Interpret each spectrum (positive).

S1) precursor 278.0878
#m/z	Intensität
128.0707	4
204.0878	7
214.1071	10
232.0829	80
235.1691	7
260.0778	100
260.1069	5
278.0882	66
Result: Best ion formula, uncertain: C11H12N5O4+. (p = 0.60). RT = 133 s.
Assigned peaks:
- 278.0882: C11H12N5O4+ precursor
- 260.0778: C11H10N5O3+
- 232.0829: C10H10N5O2+
- 204.0878: C9H10N5O+

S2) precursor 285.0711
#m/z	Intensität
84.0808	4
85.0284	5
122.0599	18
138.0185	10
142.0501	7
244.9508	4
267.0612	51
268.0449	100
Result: Ion C11H13N2O7+, likely [M+H]+ of C11H12N2O7; structure open. (p = 0.74). RT = 134 s.
Assigned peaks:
- 268.0449: C11H10NO7+
- 267.0612: C11H11N2O6+
- 142.0501: C6H8NO3+
- 138.0185: C6H4NO3+
- 122.0599: C7H8NO+
- 85.0284: C4H5O2+
- 84.0808: C5H10N+

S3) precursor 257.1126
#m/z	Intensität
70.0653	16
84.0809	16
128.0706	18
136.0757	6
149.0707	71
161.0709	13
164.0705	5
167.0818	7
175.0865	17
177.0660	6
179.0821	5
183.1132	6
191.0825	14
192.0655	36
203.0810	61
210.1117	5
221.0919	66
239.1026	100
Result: Ion C11H17N2O5+, likely [M+H]+ of C11H16N2O5; structure open. (p = 0.80). RT = 137 s.
Assigned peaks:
- 239.1026: C11H15N2O4+
- 221.0919: C11H13N2O3+
- 203.0810: C11H11N2O2+
- 192.0655: C10H10NO3+
- 183.1132: C9H15N2O2+
- 179.0821: C9H11N2O2+
- 177.0660: C9H9N2O2+
- 175.0865: C10H11N2O+
- 167.0818: C8H11N2O2+
- 164.0705: C9H10NO2+
- 161.0709: C9H9N2O+
- 149.0707: C8H9N2O+
- 136.0757: C8H10NO+
- 128.0706: C6H10NO2+
- 84.0809: C5H10N+
- 70.0653: C4H8N+

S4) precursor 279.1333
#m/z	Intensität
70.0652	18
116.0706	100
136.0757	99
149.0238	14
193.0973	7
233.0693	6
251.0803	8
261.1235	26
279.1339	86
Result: Ion C14H19N2O4+, likely [M+H]+ of C14H18N2O4; structure open. (p = 0.98). RT = 143 s.
Ranked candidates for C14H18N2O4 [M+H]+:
- tyrosyl-proline, NC(Cc1ccc(O)cc1)C(=O)N1CCCC1C(=O)O 0.30
- none of these 0.70
Assigned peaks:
- 279.1339: C14H19N2O4+ precursor
- 261.1235: C14H17N2O3+
- 193.0973: C10H13N2O2+
- 149.0238: C8H5O3+
- 136.0757: C8H10NO+
- 116.0706: C5H10NO2+
- 70.0652: C4H8N+

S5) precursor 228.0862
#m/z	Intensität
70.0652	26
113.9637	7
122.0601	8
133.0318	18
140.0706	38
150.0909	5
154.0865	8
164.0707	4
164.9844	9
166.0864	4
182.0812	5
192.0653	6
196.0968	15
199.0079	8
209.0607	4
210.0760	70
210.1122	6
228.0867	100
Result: The ion is C10H14NO5+. (p = 0.99). RT = 145 s.
Assigned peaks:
- 228.0867: C10H14NO5+ precursor
- 210.0760: C10H12NO4+
- 192.0653: C10H10NO3+
- 182.0812: C9H12NO3+
- 166.0864: C9H12NO2+
- 164.0707: C9H10NO2+
- 154.0865: C8H12NO2+
- 150.0909: C9H12NO+
- 140.0706: C7H10NO2+
- 122.0601: C7H8NO+
- 70.0652: C4H8N+

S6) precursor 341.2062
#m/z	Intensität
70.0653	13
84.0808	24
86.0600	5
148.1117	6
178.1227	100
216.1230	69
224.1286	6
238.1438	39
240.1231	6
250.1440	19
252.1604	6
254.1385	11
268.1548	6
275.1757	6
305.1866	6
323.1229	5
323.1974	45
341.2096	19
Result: Ion C17H29N2O5+, likely [M+H]+ of C17H28N2O5; structure open. (p = 0.93). RT = 146 s.
Assigned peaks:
- 341.2096: C17H29N2O5+ precursor
- 323.1974: C17H27N2O4+
- 305.1866: C17H25N2O3+
- 275.1757: C16H23N2O2+
- 268.1548: C14H22NO4+
- 254.1385: C13H20NO4+
- 252.1604: C14H22NO3+
- 250.1440: C14H20NO3+
- 240.1231: C12H18NO4+
- 238.1438: C13H20NO3+
- 224.1286: C12H18NO3+
- 216.1230: C10H18NO4+
- 178.1227: C11H16NO+
- 148.1117: C10H14N+
- 86.0600: C4H8NO+
- 84.0808: C5H10N+
- 70.0653: C4H8N+

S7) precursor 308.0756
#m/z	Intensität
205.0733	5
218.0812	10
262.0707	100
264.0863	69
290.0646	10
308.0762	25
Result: Ion C14H14NO7+, likely [M+H]+ of C14H13NO7; structure open. (p = 0.89). RT = 152 s.
Ranked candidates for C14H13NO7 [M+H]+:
- CCC1(O)C(=O)OCc2c1cc1n(c2=O)CC(C(=O)O)=C1O 0.10
- none of these 0.90
Assigned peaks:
- 308.0762: C14H14NO7+ precursor
- 264.0863: C13H14NO5+
- 262.0707: C13H12NO5+
- 218.0812: C12H12NO3+

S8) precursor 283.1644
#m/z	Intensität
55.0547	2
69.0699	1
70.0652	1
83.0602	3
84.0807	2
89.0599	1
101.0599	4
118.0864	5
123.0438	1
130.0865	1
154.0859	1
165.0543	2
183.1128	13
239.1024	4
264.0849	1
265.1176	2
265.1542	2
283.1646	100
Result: Best ion formula, uncertain: C14H23N2O4+. This ion alone may not settle the call. (p = 0.66). RT = 153 s.
Assigned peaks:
- 283.1646: C14H23N2O4+ precursor
- 265.1542: C14H21N2O3+
- 239.1024: C11H15N2O4+
- 183.1128: C9H15N2O2+
- 165.0543: C9H9O3+
- 154.0859: C8H12NO2+
- 130.0865: C6H12NO2+
- 123.0438: C7H7O2+
- 118.0864: C5H12NO2+
- 101.0599: C5H9O2+
- 84.0807: C5H10N+
- 83.0602: C4H7N2+
- 70.0652: C4H8N+
- 69.0699: C5H9+
- 55.0547: C4H7+

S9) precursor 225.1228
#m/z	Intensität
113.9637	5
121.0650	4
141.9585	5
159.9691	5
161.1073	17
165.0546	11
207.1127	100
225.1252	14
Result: Ion C11H17N2O3+, likely [M+H]+ of C11H16N2O3; structure open. (p = 0.89). RT = 156 s.
Assigned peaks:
- 225.1252: C11H17N2O3+ precursor
- 207.1127: C11H15N2O2+
- 165.0546: C9H9O3+
- 161.1073: C10H13N2+
- 121.0650: C8H9O+

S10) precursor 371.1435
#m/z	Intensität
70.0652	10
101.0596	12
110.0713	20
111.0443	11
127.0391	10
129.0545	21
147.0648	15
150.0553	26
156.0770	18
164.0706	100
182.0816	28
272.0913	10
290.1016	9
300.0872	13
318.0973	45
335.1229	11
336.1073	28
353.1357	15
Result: The ion is C16H23N2O8+. (p = 0.95). RT = 157 s.
Assigned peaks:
- 353.1357: C16H21N2O7+
- 336.1073: C16H18NO7+
- 335.1229: C16H19N2O6+
- 318.0973: C16H16NO6+
- 300.0872: C16H14NO5+
- 290.1016: C15H16NO5+
- 272.0913: C15H14NO4+
- 182.0816: C9H12NO3+
- 164.0706: C9H10NO2+
- 150.0553: C8H8NO2+
- 147.0648: C6H11O4+
- 129.0545: C6H9O3+
- 127.0391: C6H7O3+
- 111.0443: C6H7O2+
- 101.0596: C5H9O2+
- 70.0652: C4H8N+

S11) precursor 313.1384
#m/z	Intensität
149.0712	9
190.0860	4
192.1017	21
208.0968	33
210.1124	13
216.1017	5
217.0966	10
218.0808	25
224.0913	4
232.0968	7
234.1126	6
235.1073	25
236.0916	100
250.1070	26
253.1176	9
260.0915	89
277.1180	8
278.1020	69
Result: Ion C14H21N2O6+, likely [M+H]+ of C14H20N2O6; structure open. (p = 0.83). RT = 158 s.
Assigned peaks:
- 278.1020: C14H16NO5+
- 277.1180: C14H17N2O4+
- 260.0915: C14H14NO4+
- 253.1176: C12H17N2O4+
- 250.1070: C13H16NO4+
- 236.0916: C12H14NO4+
- 235.1073: C12H15N2O3+
- 234.1126: C13H16NO3+
- 232.0968: C13H14NO3+
- 224.0913: C11H14NO4+
- 218.0808: C12H12NO3+
- 217.0966: C12H13N2O2+
- 216.1017: C13H14NO2+
- 210.1124: C11H16NO3+
- 208.0968: C11H14NO3+
- 192.1017: C11H14NO2+
- 190.0860: C11H12NO2+
- 149.0712: C8H9N2O+

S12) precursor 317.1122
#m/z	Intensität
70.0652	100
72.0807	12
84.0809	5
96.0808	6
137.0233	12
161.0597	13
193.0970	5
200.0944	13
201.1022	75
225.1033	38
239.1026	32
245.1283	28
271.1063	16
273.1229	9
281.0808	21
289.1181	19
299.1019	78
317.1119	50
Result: Best ion formula, uncertain: C16H17N2O5+. (p = 0.56). RT = 159 s.
Assigned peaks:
- 317.1119: C16H17N2O5+ precursor
- 299.1019: C16H15N2O4+
- 289.1181: C15H17N2O4+
- 273.1229: C15H17N2O3+
- 245.1283: C14H17N2O2+
- 201.1022: C12H13N2O+
- 200.0944: C12H12N2O+•
- 193.0970: C10H13N2O2+
- 161.0597: C10H9O2+
- 137.0233: C7H5O3+
- 96.0808: C6H10N+
- 84.0809: C5H10N+
- 72.0807: C4H10N+
- 70.0652: C4H8N+

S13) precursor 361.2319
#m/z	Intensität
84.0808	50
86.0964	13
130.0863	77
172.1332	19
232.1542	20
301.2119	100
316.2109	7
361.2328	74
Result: Ion C17H33N2O6+, likely [M+H]+ of C17H32N2O6; structure open. Class: Carboxylic acids and derivatives. (p = 0.94). RT = 161 s.
Assigned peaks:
- 361.2328: C17H33N2O6+ precursor
- 316.2109: C16H30NO5+
- 301.2119: C15H29N2O4+
- 232.1542: C11H22NO4+
- 172.1332: C9H18NO2+
- 130.0863: C6H12NO2+
- 86.0964: C5H12N+
- 84.0808: C5H10N+

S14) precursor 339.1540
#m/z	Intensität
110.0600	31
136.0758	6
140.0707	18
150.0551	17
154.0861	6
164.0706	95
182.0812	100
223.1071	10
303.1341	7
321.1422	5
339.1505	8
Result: The ion is C16H23N2O6+. (p = 0.97). RT = 161 s.
Assigned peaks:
- 303.1341: C16H19N2O4+
- 223.1071: C11H15N2O3+
- 182.0812: C9H12NO3+
- 164.0706: C9H10NO2+
- 154.0861: C8H12NO2+
- 150.0551: C8H8NO2+
- 140.0707: C7H10NO2+
- 136.0758: C8H10NO+
- 110.0600: C6H8NO+

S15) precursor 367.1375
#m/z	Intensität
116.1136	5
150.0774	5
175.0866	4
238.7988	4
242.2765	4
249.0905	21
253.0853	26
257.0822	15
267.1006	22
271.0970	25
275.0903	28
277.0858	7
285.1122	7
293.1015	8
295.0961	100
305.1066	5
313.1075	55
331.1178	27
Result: Ion C18H23O8+, likely [M+H]+ of C18H22O8; structure open. (p = 0.98). RT = 165 s.
Ranked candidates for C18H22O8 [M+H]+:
- 3-[2,3,4-tris(2-carboxyethyl)phenyl]propanoic acid, O=C(O)CCc1ccc(CCC(=O)O)c(CCC(=O)O)c1CCC(=O)O 0.06
- OCc1c(-c2c(CO)c(CO)c(CO)c(CO)c2CO)ccc(O)c1O 0.04
- none of these 0.90
Assigned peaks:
- 331.1178: C18H19O6+
- 313.1075: C18H17O5+
- 295.0961: C18H15O4+
- 293.1015: C15H17O6+
- 285.1122: C17H17O4+
- 277.0858: C18H13O3+
- 275.0903: C15H15O5+
- 271.0970: C16H15O4+
- 267.1006: C17H15O3+
- 253.0853: C16H13O3+
- 249.0905: C17H13O2+

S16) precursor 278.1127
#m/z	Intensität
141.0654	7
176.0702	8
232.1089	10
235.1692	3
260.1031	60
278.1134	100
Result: Ion C13H16N3O4+, likely [M+H]+ of C13H15N3O4; structure open. (p = 0.84). RT = 166 s.
Assigned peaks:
- 278.1134: C13H16N3O4+ precursor
- 260.1031: C13H14N3O3+
- 232.1089: C12H14N3O2+
- 176.0702: C10H10NO2+
- 141.0654: C6H9N2O2+

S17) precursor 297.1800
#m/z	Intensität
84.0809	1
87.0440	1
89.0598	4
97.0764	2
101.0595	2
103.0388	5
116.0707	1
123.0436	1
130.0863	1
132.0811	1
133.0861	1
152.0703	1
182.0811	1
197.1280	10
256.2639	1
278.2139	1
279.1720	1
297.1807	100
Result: Ion C15H25N2O4+, likely [M+H]+ of C15H24N2O4; structure open. (p = 0.76). RT = 169 s.
Assigned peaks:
- 297.1807: C15H25N2O4+ precursor
- 197.1280: C10H17N2O2+
- 182.0811: C9H12NO3+
- 152.0703: C8H10NO2+
- 132.0811: C9H10N+
- 130.0863: C6H12NO2+
- 123.0436: C7H7O2+
- 116.0707: C5H10NO2+
- 103.0388: C4H7O3+
- 101.0595: C5H9O2+
- 97.0764: C5H9N2+
- 87.0440: C4H7O2+
- 84.0809: C5H10N+

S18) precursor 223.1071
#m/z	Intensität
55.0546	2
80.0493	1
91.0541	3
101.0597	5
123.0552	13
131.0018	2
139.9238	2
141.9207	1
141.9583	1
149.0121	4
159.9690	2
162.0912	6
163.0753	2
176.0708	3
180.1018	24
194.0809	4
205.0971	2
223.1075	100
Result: The ion is C11H15N2O3+. (p = 0.95). RT = 169 s.
Assigned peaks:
- 223.1075: C11H15N2O3+ precursor
- 205.0971: C11H13N2O2+
- 194.0809: C10H12NO3+
- 180.1018: C10H14NO2+
- 176.0708: C10H10NO2+
- 163.0753: C10H11O2+
- 162.0912: C10H12NO+
- 123.0552: C6H7N2O+
- 101.0597: C5H9O2+
- 91.0541: C7H7+
- 80.0493: C5H6N+
- 55.0546: C4H7+

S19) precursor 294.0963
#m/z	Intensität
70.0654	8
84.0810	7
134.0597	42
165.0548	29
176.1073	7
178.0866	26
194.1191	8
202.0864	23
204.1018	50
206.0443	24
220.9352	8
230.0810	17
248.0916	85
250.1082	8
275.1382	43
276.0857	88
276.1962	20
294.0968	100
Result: Ion C14H16NO6+, likely [M+H]+ of C14H15NO6; structure open. (p = 0.81). RT = 169 s.
Assigned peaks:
- 294.0968: C14H16NO6+ precursor
- 276.0857: C14H14NO5+
- 250.1082: C13H16NO4+
- 248.0916: C13H14NO4+
- 230.0810: C13H12NO3+
- 206.0443: C10H8NO4+
- 204.1018: C12H14NO2+
- 202.0864: C12H12NO2+
- 178.0866: C10H12NO2+
- 176.1073: C11H14NO+
- 165.0548: C9H9O3+
- 134.0597: C8H8NO+
- 84.0810: C5H10N+
- 70.0654: C4H8N+

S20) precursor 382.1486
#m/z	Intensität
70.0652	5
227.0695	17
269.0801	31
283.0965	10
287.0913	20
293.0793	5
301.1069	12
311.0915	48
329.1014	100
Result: Ion C18H24NO8+, likely [M+NH4]+ of C18H20O8; structure open. (p = 0.98). RT = 172 s.
Assigned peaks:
- 329.1014: C18H17O6+
- 311.0915: C18H15O5+
- 301.1069: C17H17O5+
- 287.0913: C16H15O5+
- 283.0965: C17H15O4+
- 269.0801: C16H13O4+

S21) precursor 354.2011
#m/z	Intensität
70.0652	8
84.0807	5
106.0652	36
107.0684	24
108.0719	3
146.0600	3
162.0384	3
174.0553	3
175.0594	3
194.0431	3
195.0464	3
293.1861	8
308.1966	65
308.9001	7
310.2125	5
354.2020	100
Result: Best ion formula, uncertain: C17H28N3O5+. This ion alone may not settle the call. (p = 0.58). RT = 175 s.
Assigned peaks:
- 354.2020: C17H28N3O5+ precursor
- 310.2125: C16H28N3O3+
- 308.1966: C16H26N3O3+
- 293.1861: C16H25N2O3+
- 175.0594: C7H11O5+
- 174.0553: C10H8NO2+
- 146.0600: C9H8NO+
- 106.0652: C7H8N+
- 84.0807: C5H10N+
- 70.0652: C4H8N+

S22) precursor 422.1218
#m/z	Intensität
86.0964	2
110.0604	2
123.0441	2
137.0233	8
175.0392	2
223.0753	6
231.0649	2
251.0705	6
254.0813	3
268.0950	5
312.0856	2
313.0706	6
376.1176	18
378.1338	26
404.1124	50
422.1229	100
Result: The ion is C23H20NO7+. (p = 1.00). RT = 178 s.
Assigned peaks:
- 422.1229: C23H20NO7+ precursor
- 404.1124: C23H18NO6+
- 378.1338: C22H20NO5+
- 376.1176: C22H18NO5+
- 313.0706: C17H13O6+
- 312.0856: C17H14NO5+
- 254.0813: C15H12NO3+
- 251.0705: C16H11O3+
- 231.0649: C13H11O4+
- 223.0753: C15H11O2+
- 175.0392: C10H7O3+
- 137.0233: C7H5O3+
- 123.0441: C7H7O2+
- 110.0604: C6H8NO+

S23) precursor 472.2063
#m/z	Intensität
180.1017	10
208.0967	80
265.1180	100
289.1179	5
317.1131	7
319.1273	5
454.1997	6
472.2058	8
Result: The ion is C24H30N3O7+. (p = 0.94). RT = 180 s.
Assigned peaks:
- 472.2058: C24H30N3O7+ precursor
- 317.1131: C16H17N2O5+
- 289.1179: C15H17N2O4+
- 265.1180: C13H17N2O4+
- 208.0967: C11H14NO3+
- 180.1017: C10H14NO2+

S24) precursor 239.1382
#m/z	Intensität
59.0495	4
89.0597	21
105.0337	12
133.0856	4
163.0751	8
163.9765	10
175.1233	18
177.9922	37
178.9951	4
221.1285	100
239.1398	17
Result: The ion is C12H19N2O3+. (p = 0.94). RT = 180 s.
Assigned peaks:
- 239.1398: C12H19N2O3+ precursor
- 221.1285: C12H17N2O2+
- 175.1233: C11H15N2+
- 163.0751: C10H11O2+
- 105.0337: C7H5O+
- 59.0495: C3H7O+

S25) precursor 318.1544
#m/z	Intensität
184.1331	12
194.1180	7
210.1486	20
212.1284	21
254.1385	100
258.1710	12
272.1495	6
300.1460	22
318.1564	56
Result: Ion C14H24NO7+, likely [M+H]+ of C14H23NO7; structure open. Class: Carboxylic acids and derivatives. (p = 0.93). RT = 181 s.
Assigned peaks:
- 318.1564: C14H24NO7+ precursor
- 272.1495: C13H22NO5+
- 254.1385: C13H20NO4+
- 212.1284: C11H18NO3+
- 210.1486: C12H20NO2+
- 194.1180: C11H16NO2+
- 184.1331: C10H18NO2+

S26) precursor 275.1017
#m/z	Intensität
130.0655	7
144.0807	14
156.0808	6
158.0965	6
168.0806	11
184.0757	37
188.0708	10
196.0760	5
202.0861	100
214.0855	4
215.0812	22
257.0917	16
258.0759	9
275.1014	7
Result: Formula only (level 4): C14H14N2O4, [M+H]+. RT = 184 s.
Assigned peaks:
- 275.1014: C14H15N2O4+ precursor
- 258.0759: C14H12NO4+
- 257.0917: C14H13N2O3+
- 215.0812: C12H11N2O2+
- 214.0855: C13H12NO2+
- 202.0861: C12H12NO2+
- 196.0760: C13H10NO+
- 188.0708: C11H10NO2+
- 184.0757: C12H10NO+
- 168.0806: C12H10N+
- 158.0965: C11H12N+
- 156.0808: C11H10N+
- 144.0807: C10H10N+
- 130.0655: C9H8N+

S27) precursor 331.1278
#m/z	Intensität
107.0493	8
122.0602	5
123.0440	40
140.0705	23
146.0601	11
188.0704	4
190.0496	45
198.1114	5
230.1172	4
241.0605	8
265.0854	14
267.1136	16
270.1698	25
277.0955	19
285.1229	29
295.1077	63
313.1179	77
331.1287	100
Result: Best ion formula, uncertain: C17H19N2O5+. (p = 0.84). RT = 185 s.
Assigned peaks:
- 331.1287: C17H19N2O5+ precursor
- 313.1179: C17H17N2O4+
- 295.1077: C17H15N2O3+
- 285.1229: C16H17N2O3+
- 277.0955: C14H15NO5+•
- 267.1136: C16H15N2O2+
- 241.0605: C13H9N2O3+
- 230.1172: C14H16NO2+
- 190.0496: C10H8NO3+
- 188.0704: C11H10NO2+
- 146.0601: C9H8NO+
- 140.0705: C7H10NO2+
- 123.0440: C7H7O2+
- 122.0602: C7H8NO+
- 107.0493: C7H7O+

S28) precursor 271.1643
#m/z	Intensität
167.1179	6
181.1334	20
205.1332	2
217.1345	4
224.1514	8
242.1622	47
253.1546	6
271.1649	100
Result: Best ion formula, uncertain: C13H23N2O4+. (p = 0.58). RT = 186 s.
Ranked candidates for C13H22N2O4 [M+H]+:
- CC12CN3CC(C)(CN(C1)C3C(O)C(O)CO)C2=O (in silico) 0.15
- none of these 0.85
Assigned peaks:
- 271.1649: C13H23N2O4+ precursor
- 253.1546: C13H21N2O3+
- 224.1514: C12H20N2O2+•
- 217.1345: C13H17N2O+
- 205.1332: C12H17N2O+
- 181.1334: C10H17N2O+
- 167.1179: C9H15N2O+

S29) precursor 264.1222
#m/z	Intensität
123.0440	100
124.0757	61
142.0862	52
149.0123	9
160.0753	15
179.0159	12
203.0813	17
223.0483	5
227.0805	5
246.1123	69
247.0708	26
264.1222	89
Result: The ion is C14H18NO4+. (p = 1.00). RT = 187 s.
Assigned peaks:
- 264.1222: C14H18NO4+ precursor
- 246.1123: C14H16NO3+
- 160.0753: C10H10NO+
- 142.0862: C7H12NO2+
- 124.0757: C7H10NO+
- 123.0440: C7H7O2+

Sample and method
Organism: Equus quagga boehmi
Instrument: Q Exactive
Study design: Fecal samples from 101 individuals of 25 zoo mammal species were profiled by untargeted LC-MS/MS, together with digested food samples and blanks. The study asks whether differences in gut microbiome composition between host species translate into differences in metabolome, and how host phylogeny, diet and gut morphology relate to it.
Method: LC-MS/MS, Q Exactive, DDA
Material: feces
Extract: 50% methanol
Data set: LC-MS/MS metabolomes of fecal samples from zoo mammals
